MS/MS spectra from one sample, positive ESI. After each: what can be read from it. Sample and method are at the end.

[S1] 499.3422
[69.0706;239 = C5H9+ / 81.0704;561 = C6H9+ / 93.0704;501 = C7H9+ / 95.0861;507 = C7H11+ / 105.0701;761 = C8H9+ / 107.0859;856 = C8H11+ / 109.0651;1000 = C7H9O+ / 109.1013;224 = C8H13+ / 119.0856;758 = C9H11+ / 121.1015;516 = C9H13+ / 125.0964;252 = C8H13O+ / 131.0856;593 = C10H11+ / 133.1010;852 / 143.0856;499 = C11H11+ / 145.1012;989 = C11H13+ / 147.1166;437 = C11H15+ / 157.1015;554 = C12H13+ / 159.1168;519 = C12H15+ / 161.0965;493 = C11H13O+ / 171.1174;810 = C13H15+ / 173.0961;856 = C12H13O+ / 173.1328;511 = C13H17+ / 175.0760;438 = C11H11O2+ / 183.1169;573 = C14H15+ / 185.1329;719 = C14H17+ / 197.1323;380 = C15H17+ / 199.1482;225 = C15H19+ / 209.1323;413 = C16H17+ / 211.1488;424 = C16H19+ / 233.1535;629 = C15H21O2+ / 235.1703;237 = C15H23O2+ / 291.1754;220 / 341.2479;225 = C23H33O2+ / 409.2735;705 = C27H37O3+ (loss of C4H10O2) / 463.2837;590 / 481.2861;907]
Interpretation: Composition C31H47O5+; not identified further. Estimated probability 1.00. Eluted at 173 s.

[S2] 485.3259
[69.0705;88 = C5H9+ / 81.0705;134 = C6H9+ / 93.0705;187 = C7H9+ / 95.0860;167 = C7H11+ / 105.0702;145 = C8H9+ / 107.0857;234 = C8H11+ / 109.1016;113 = C8H13+ / 119.0858;276 = C9H11+ / 121.1017;158 = C9H13+ / 131.0856;155 = C10H11+ / 133.1010;261 / 135.0806;89 = C9H11O+ / 135.1169;125 = C10H15+ / 143.0852;88 = C11H11+ / 145.1011;211 = C11H13+ / 147.1172;124 = C11H15+ / 157.1011;160 = C12H13+ / 159.1165;156 = C12H15+ / 161.0961;115 = C11H13O+ / 161.1321;54 = C12H17+ / 171.1167;125 = C13H15+ / 173.0962;85 = C12H13O+ / 173.1327;126 = C13H17+ / 183.1171;99 = C14H15+ / 185.1324;99 = C14H17+ / 187.1479;99 = C14H19+ / 197.1324;108 = C15H17+ / 199.1480;97 = C15H19+ / 203.1428;86 = C14H19O+ / 211.1480;89 = C16H19+ / 233.1534;103 = C15H21O2+ / 327.2316;247 = C22H31O2+ / 395.2569;225 / 449.3038;171 / 467.3154;295 = C30H43O4+ (loss of H2O) / 485.3269;1000 = C30H45O5+ precursor]
Interpretation: Composition C30H45O5+; not identified further. Estimated probability 1.00. Eluted at 174 s.

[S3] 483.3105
[81.0705;119 = C6H9+ / 83.0496;136 = C5H7O+ / 93.0704;157 = C7H9+ / 95.0859;102 = C7H11+ / 97.0651;94 = C6H9O+ / 99.0439;75 = C5H7O2+ / 105.0702;143 = C8H9+ / 107.0860;161 = C8H11+ / 109.0650;127 = C7H9O+ / 119.0857;198 = C9H11+ / 121.0648;56 = C8H9O+ / 121.1015;110 = C9H13+ / 131.0856;161 = C10H11+ / 133.1013;219 / 143.0853;60 = C11H11+ / 145.1013;143 = C11H13+ / 147.1167;58 = C11H15+ / 149.0960;61 = C10H13O+ / 157.1013;176 = C12H13+ / 159.0806;55 = C11H11O+ / 159.1168;131 = C12H15+ / 161.0963;104 = C11H13O+ / 169.1012;89 = C13H13+ / 171.1168;155 = C13H15+ / 173.0961;103 = C12H13O+ / 173.1327;123 = C13H17+ / 183.1172;98 = C14H15+ / 185.1320;99 / 191.1069;117 = C12H15O2+ / 197.1323;52 = C15H17+ / 223.1480;56 = C17H19+ / 233.1541;91 = C15H21O2+ / 393.2424;128 = C26H33O3+ (loss of C4H10O2) / 447.2882;156 / 465.3002;426 = C30H41O4+ (loss of H2O) / 483.3105;1000 = C30H43O5+ precursor]
Interpretation: Composition C30H43O5+; not identified further. Estimated probability 0.99. Eluted at 174 s.

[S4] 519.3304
[69.0705;180 = C5H9+ / 81.0705;225 = C6H9+ / 93.0704;314 = C7H9+ / 95.0860;256 = C7H11+ / 97.0653;202 = C6H9O+ / 105.0702;269 = C8H9+ / 107.0860;480 = C8H11+ / 109.0649;297 = C7H9O+ / 109.1015;183 = C8H13+ / 119.0858;422 = C9H11+ / 121.1012;214 = C9H13+ / 133.1013;466 / 143.0854;196 = C11H11+ / 145.1012;246 = C11H13+ / 147.1167;282 = C11H15+ / 157.1012;279 = C12H13+ / 159.1167;226 = C12H15+ / 161.0960;246 = C11H13O+ / 161.1324;187 = C12H17+ / 171.1163;222 / 173.0961;233 = C12H13O+ / 173.1322;280 = C13H17+ / 179.1067;581 = C11H15O2+ / 185.1327;178 = C14H17+ / 191.1065;276 = C12H15O2+ / 233.1536;315 = C15H21O2+ / 247.1694;177 = C16H23O2+ / 327.2318;212 = C22H31O2+ / 345.2419;184 / 393.2411;322 / 411.2511;338 / 447.2849;201 / 465.2986;462 / 483.3101;1000 = C30H43O5+ (loss of 2 H2O) / 501.3193;771 / 519.3301;463 = C30H47O7+ precursor]
Interpretation: Composition C30H47O7+; not identified further. Estimated probability 1.00. Eluted at 174 s.

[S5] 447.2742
[69.0708;109 = C5H9+ / 79.0550;98 = C6H7+ / 81.0707;290 = C6H9+ / 95.0862;190 = C7H11+ / 99.0446;236 = C5H7O2+ / 105.0703;111 = C8H9+ / 107.0861;441 = C8H11+ / 109.0652;301 = C7H9O+ / 119.0860;318 = C9H11+ / 121.1017;212 = C9H13+ / 131.0860;221 = C10H11+ / 133.1016;289 / 135.1174;99 = C10H15+ / 137.0601;187 = C8H9O2+ / 143.0856;99 = C11H11+ / 145.1010;241 = C11H13+ / 147.1173;181 = C11H15+ / 157.1018;287 = C12H13+ / 159.1176;216 = C12H15+ / 161.0965;251 = C11H13O+ / 171.1174;183 = C13H15+ / 173.0970;178 = C12H13O+ / 173.1327;266 = C13H17+ / 183.1175;223 = C14H15+ / 191.1068;102 = C12H15O2+ / 221.1327;98 = C17H17+ / 233.1546;249 = C15H21O2+ / 291.1740;113 / 327.2320;238 = C22H31O2+ / 345.2421;196 = C22H33O3+ / 351.1966;235 = C23H27O3+ (loss of C3H12O3) / 369.2061;181 = C23H29O4+ (loss of C3H10O2) / 393.2437;555 = C26H33O3+ (loss of 3 H2O) / 411.2535;1000 = C26H35O4+ (loss of 2 H2O) / 429.2634;826 = C26H37O5+ (loss of H2O) / 447.2770;466 = C26H39O6+ precursor]
Interpretation: Composition C26H39O6+; not identified further. Estimated probability 1.00. Eluted at 175 s.

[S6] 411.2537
[79.0550;54 = C6H7+ / 81.0708;58 = C6H9+ / 93.0707;55 = C7H9+ / 95.0860;43 = C7H11+ / 107.0859;62 = C8H11+ / 109.0654;128 = C7H9O+ / 119.0858;65 = C9H11+ / 121.1014;45 = C9H13+ / 131.0861;98 = C10H11+ / 133.1016;47 / 137.0600;61 = C8H9O2+ / 143.0859;42 = C11H11+ / 157.1014;65 = C12H13+ / 161.0965;127 = C11H13O+ / 171.1169;110 = C13H15+ / 173.0958;107 = C12H13O+ / 175.1118;46 = C12H15O+ / 199.1121;51 = C14H15O+ / 213.1271;45 = C15H17O+ / 223.1489;90 = C17H19+ / 237.1282;49 = C17H17O+ / 241.1581;55 / 251.1433;50 = C18H19O+ / 265.1593;45 = C19H21O+ / 267.1734;42 / 269.1537;120 = C18H21O2+ / 325.1811;46 = C21H25O3+ (loss of C5H10O) / 333.1865;59 = C23H25O2+ (loss of C3H10O2) / 351.1946;140 / 351.2344;111 = C24H31O2+ (loss of C2H4O2) / 367.2274;114 = C24H31O3+ (loss of C2H4O) / 369.2045;43 / 369.2429;254 = C24H33O3+ (loss of C2H2O) / 375.2317;141 = C26H31O2+ (loss of 2 H2O) / 393.2425;423 = C26H33O3+ (loss of H2O) / 411.2532;1000 = C26H35O4+ precursor]
Interpretation: Composition C26H35O4+; not identified further. Estimated probability 0.99. Co-elutes with S4, which gives this ion as a fragment: possibly formed in the source. Eluted at 175 s.

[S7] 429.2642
[81.0706;114 = C6H9+ / 93.0706;174 = C7H9+ / 95.0863;111 = C7H11+ / 105.0703;136 = C8H9+ / 107.0861;208 = C8H11+ / 109.0651;118 / 109.1018;108 = C8H13+ / 119.0859;214 = C9H11+ / 121.1019;103 = C9H13+ / 131.0861;153 = C10H11+ / 133.1011;199 / 137.0600;110 / 145.1014;178 = C11H13+ / 147.1172;165 = C11H15+ / 157.1013;121 = C12H13+ / 159.0806;64 / 159.1177;106 = C12H15+ / 161.0963;169 = C11H13O+ / 171.1171;143 = C13H15+ / 173.0964;135 = C12H13O+ / 173.1327;114 = C13H17+ / 185.1329;114 = C14H17+ / 191.1076;125 / 195.1171;108 = C15H15+ / 197.1336;65 = C15H17+ / 211.1492;100 = C16H19+ / 233.1536;106 / 283.1685;65 / 327.2309;114 / 351.1949;64 / 367.2264;149 / 369.2061;103 / 385.2368;121 / 393.2433;398 = C26H33O3+ (loss of 2 H2O) / 411.2534;651 = C26H35O4+ (loss of H2O) / 429.2651;1000 = C26H37O5+ precursor]
Interpretation: Level 3: related to the [M+H-H2O]+ ion of Gitoxigenin, CC12CCC(O)CC1CCC1C2CCC2(C)C(C3=CC(=O)OC3)C(O)CC12O, with +C3H4O (+56.0262 Da). That gives C26H37O5+. The scaffold is a hypothesis. Eluted at 176 s.

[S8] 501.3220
[69.0706;203 = C5H9+ / 81.0706;313 = C6H9+ / 83.0497;353 = C5H7O+ / 93.0704;360 = C7H9+ / 95.0859;225 = C7H11+ / 97.0652;256 = C6H9O+ / 99.0445;297 = C5H7O2+ / 105.0704;211 = C8H9+ / 107.0859;521 = C8H11+ / 109.0652;311 = C7H9O+ / 109.1014;236 = C8H13+ / 119.0861;501 = C9H11+ / 121.0650;216 = C8H9O+ / 121.1014;318 = C9H13+ / 131.0854;335 = C10H11+ / 133.1012;387 / 143.0854;221 = C11H11+ / 145.1014;360 = C11H13+ / 147.1172;289 = C11H15+ / 157.1012;361 = C12H13+ / 159.1167;291 = C12H15+ / 161.0962;229 = C11H13O+ / 161.1327;218 = C12H17+ / 171.1169;312 = C13H15+ / 173.0961;336 = C12H13O+ / 173.1326;320 = C13H17+ / 183.1168;132 = C14H15+ / 185.1329;222 = C14H17+ / 233.1535;211 = C15H21O2+ / 247.1700;188 = C16H23O2+ / 327.2315;227 = C22H31O2+ / 411.2512;268 / 429.2615;398 / 465.2981;381 / 483.3100;705 = C30H43O5+ (loss of H2O) / 501.3215;1000 = C30H45O6+ precursor]
Interpretation: Composition C30H45O6+; not identified further. Estimated probability 1.00. Eluted at 176 s.

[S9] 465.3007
[83.0497;90 = C5H7O+ / 95.0859;85 = C7H11+ / 97.0654;182 = C6H9O+ / 105.0704;89 = C8H9+ / 107.0858;95 = C8H11+ / 109.0652;78 = C7H9O+ / 119.0859;131 = C9H11+ / 123.0807;219 = C8H11O+ / 131.0859;129 = C10H11+ / 133.1014;115 / 135.1165;46 = C10H15+ / 139.0752;103 = C8H11O2+ / 143.0856;99 = C11H11+ / 145.1011;120 = C11H13+ / 157.1010;156 = C12H13+ / 159.0804;108 = C11H11O+ / 159.1168;111 = C12H15+ / 161.0962;47 = C11H13O+ / 165.0911;285 = C10H13O2+ / 171.1168;99 = C13H15+ / 173.0964;149 = C12H13O+ / 173.1326;113 = C13H17+ / 185.1324;103 = C14H17+ / 191.1068;99 = C12H15O2+ / 197.1321;50 = C15H17+ / 199.1121;86 = C14H15O+ / 217.1224;85 = C14H17O2+ / 219.1384;92 = C14H19O2+ / 231.1388;115 = C15H19O2+ / 233.1543;90 = C15H21O2+ / 243.1381;125 = C16H19O2+ / 259.1702;49 = C17H23O2+ / 393.2418;112 / 405.2421;137 = C27H33O3+ (loss of C3H8O) / 447.2888;313 = C30H39O3+ (loss of H2O) / 465.3002;1000 = C30H41O4+ precursor]
Interpretation: Composition C30H41O4+; not identified further. Estimated probability 0.93. Co-elutes with S3, which gives this ion as a fragment: possibly formed in the source. Eluted at 177 s.

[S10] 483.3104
[81.0706;145 = C6H9+ / 83.0497;426 = C5H7O+ / 93.0702;156 = C7H9+ / 95.0859;130 = C7H11+ / 97.0652;573 = C6H9O+ / 99.0445;126 = C5H7O2+ / 105.0704;173 = C8H9+ / 107.0858;220 = C8H11+ / 117.0700;115 = C9H9+ / 119.0856;243 = C9H11+ / 121.1014;156 = C9H13+ / 131.0854;113 = C10H11+ / 133.1013;199 / 135.0806;196 = C9H11O+ / 139.0755;485 = C8H11O2+ / 143.0855;145 = C11H11+ / 145.1013;203 = C11H13+ / 147.1170;136 = C11H15+ / 157.1011;207 = C12H13+ / 159.0805;187 = C11H11O+ / 159.1170;134 = C12H15+ / 161.0960;140 = C11H13O+ / 173.0960;156 = C12H13O+ / 173.1325;155 = C13H17+ / 185.1322;153 = C14H17+ / 191.1060;164 / 217.1219;112 / 231.1381;127 = C15H19O2+ / 243.1378;255 = C16H19O2+ / 287.1998;118 / 345.2443;186 = C22H33O3+ / 405.2406;135 / 423.2515;114 / 447.2893;250 = C30H39O3+ (loss of 2 H2O) / 465.2995;682 = C30H41O4+ (loss of H2O) / 483.3102;1000 = C30H43O5+ precursor]
Interpretation: Composition C30H43O5+; not identified further. Estimated probability 0.99. Eluted at 177 s.

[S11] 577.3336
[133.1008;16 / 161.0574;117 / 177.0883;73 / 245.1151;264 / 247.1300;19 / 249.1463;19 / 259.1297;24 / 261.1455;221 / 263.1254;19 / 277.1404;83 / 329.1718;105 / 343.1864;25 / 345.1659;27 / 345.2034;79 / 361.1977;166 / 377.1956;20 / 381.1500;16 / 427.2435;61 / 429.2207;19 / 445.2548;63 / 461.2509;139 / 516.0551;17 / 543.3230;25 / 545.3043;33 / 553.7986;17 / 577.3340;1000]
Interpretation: No annotation. Eluted at 178 s.

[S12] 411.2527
[79.0550;80 = C6H7+ / 81.0340;346 = C5H5O+ / 93.0705;100 = C7H9+ / 95.0498;71 = C6H7O+ / 95.0864;76 = C7H11+ / 105.0702;75 = C8H9+ / 107.0494;164 = C7H7O+ / 107.0860;160 = C8H11+ / 109.0654;204 = C7H9O+ / 119.0860;213 = C9H11+ / 131.0858;90 = C10H11+ / 133.0654;76 = C9H9O+ / 133.1018;185 / 143.0858;89 = C11H11+ / 145.1014;83 = C11H13+ / 147.0808;86 = C10H11O+ / 149.0964;80 = C10H13O+ / 159.1167;163 = C12H15+ / 161.0963;208 = C11H13O+ / 169.1016;164 = C13H13+ / 171.1170;88 = C13H15+ / 173.0965;177 = C12H13O+ / 181.1013;71 = C14H13+ / 183.1171;164 = C14H15+ / 191.1072;188 = C12H15O2+ / 209.1331;166 = C16H17+ / 211.1485;73 = C16H19+ / 251.1440;83 = C18H19O+ / 257.1910;73 = C18H25O+ / 291.1737;91 / 333.1864;182 = C23H25O2+ (loss of C3H10O2) / 351.1952;222 = C23H27O3+ (loss of C3H8O) / 365.2482;89 = C25H33O2+ (loss of CH2O2) / 375.2326;201 = C26H31O2+ (loss of 2 H2O) / 393.2424;883 = C26H33O3+ (loss of H2O) / 411.2520;1000 = C26H35O4+ precursor]
Interpretation: Composition C26H35O4+; not identified further. Estimated probability 1.00. Eluted at 178 s.

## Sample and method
Sample origin: Aglaia simplicifolia
MS platform: Q Exactive
Preparation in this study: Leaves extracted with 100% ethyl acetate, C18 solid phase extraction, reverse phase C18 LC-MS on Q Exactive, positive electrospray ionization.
This injection: method: Q Exactive, reverse phase C18, ESI positive; material: leaves; extract: ethyl acetate (100%)
Project: sdiv ecometabolomics toydataset
Repository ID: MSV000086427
